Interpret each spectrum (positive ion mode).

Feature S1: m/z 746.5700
184.0733 999 C5H15NO4P+
603.5392 317 C39H71O4+
605.5460 314
81.0681 175
604.5414 158
606.5477 156
146.9811 104
499.3732 104 C25H56O7P+
109.1029 102
123.1163 101 C9H15+
265.2471 99
558.3640 97
152.1482 95
634.6030 95
110.1019 94
409.2804 88
603.4839 88
256.9582 87
Annotation: Composition C41H81NO8P+; not identified further. Elutes at 523 s.

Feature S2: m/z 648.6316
264.2679 999 C18H34N+
646.6372 221
252.2685 210 C17H34N+
265.2682 169
282.2800 151 C18H36NO+
262.2518 136 C18H32N+
630.6260 136
176.0701 125
268.1114 125
181.8191 119
482.9976 119
406.7503 106
645.7006 106
376.3539 104
629.5977 102
646.4585 102
375.2671 100
203.1238 99
Annotation: Cer 18:1;O2/24:1, C42H81NO3, [M+H]+; ceramide by its class-specific fragments. Double-bond positions are not determined. Elutes at 651 s.

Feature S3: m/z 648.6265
264.2689 999 C18H34N+
252.2677 216 C17H34N+
265.2737 216
282.2794 213 C18H36NO+
632.6335 164
144.0728 80
283.2155 67
292.2962 65
441.2522 64
633.5775 61
212.2093 57
366.3789 56
630.6161 56 C42H80NO2+ (H2O lost)
457.1945 53
646.6226 53
132.1037 52
634.6487 51
118.9996 50
Annotation: ceramide; Cer 18:1;O2/24:1; C42H81NO3; [M+H]+. Elutes at 761 s.

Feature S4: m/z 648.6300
264.2675 999 C18H34N+
282.2792 217 C18H36NO+
265.2711 147
252.2719 132
646.6313 68
82.0635 67
601.6185 59
82.9438 52
614.6281 52
183.2127 51
393.3474 50
253.2680 49
255.1541 49
209.1168 48 C12H17O3+
583.1469 48
266.2768 47
81.0680 46
176.0673 45
Annotation: Cer 18:1;O2/24:1, C42H81NO3, [M+H]+; ceramide by its class-specific fragments. Double-bond positions are not determined. Elutes at 760 s.

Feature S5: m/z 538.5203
264.2679 999 C18H34N+
282.2799 508 C18H36NO+
252.2690 413 C17H34N+
283.2849 334
265.2723 291
253.2713 201
172.1093 195
264.3009 166
175.1452 154
536.6156 147
284.2696 141
497.3927 135
175.0163 133
266.7261 131
251.9569 129
155.0649 127
310.2820 125
265.7941 121
Annotation: [M+H]+ of Cer 18:1;O2/16:0, C34H67NO3 (rule-based lipid annotation). Double-bond positions are not determined. Elutes at 747 s.

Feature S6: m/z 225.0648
179.0601 999 C12H7N2+ (CH2O2 lost)
207.0536 207 C13H7N2O+ (H2O lost)
152.0470 186
116.9700 166
199.0865 147
180.0567 143
197.0724 137 C12H9N2O+ (CO lost)
125.0402 130
128.0523 128
181.0663 128
154.0516 120
183.0565 107 C11H7N2O+ (C2H2O lost)
153.0560 100
171.0495 90
178.0533 90
154.0688 87
146.0602 83
181.2054 60
Annotation: Likely formula C13H8N2O2 ([M+H]+, ion C13H9N2O2+). Elutes at 636 s.
Ranked candidates for C13H8N2O2 [M+H]+: 0.43 phenazine-1-carboxylic acid, O=C(O)c1cccc2nc3ccccc3nc12 | 0.57 other

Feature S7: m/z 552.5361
264.2671 999 C18H34N+
316.2320 321
411.3831 305 C26H51O3+
412.3920 276
270.2735 217
282.2799 206 C18H36NO+
550.4761 199
236.2316 179
252.2735 172
265.2683 165
550.6213 165
278.2850 151 C19H36N+
117.9591 140
242.2858 138 C16H36N+
397.4702 136
98.9794 131
162.9073 131
149.0959 129 C10H13O+
Annotation: Head-group and chain ions give ceramide: Cer 18:1;O2/17:0, C35H69NO3, [M+H]+. Double-bond positions are not determined. Elutes at 557 s.

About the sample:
Organism listed for the study: Homo sapiens
Mass spectrometer: maXis
Preparation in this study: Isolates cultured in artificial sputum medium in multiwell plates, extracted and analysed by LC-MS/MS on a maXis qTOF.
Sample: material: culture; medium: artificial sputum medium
Project: CF Strains ASM Media
Tags: Cystic Fibrosis, isolates, pathogen
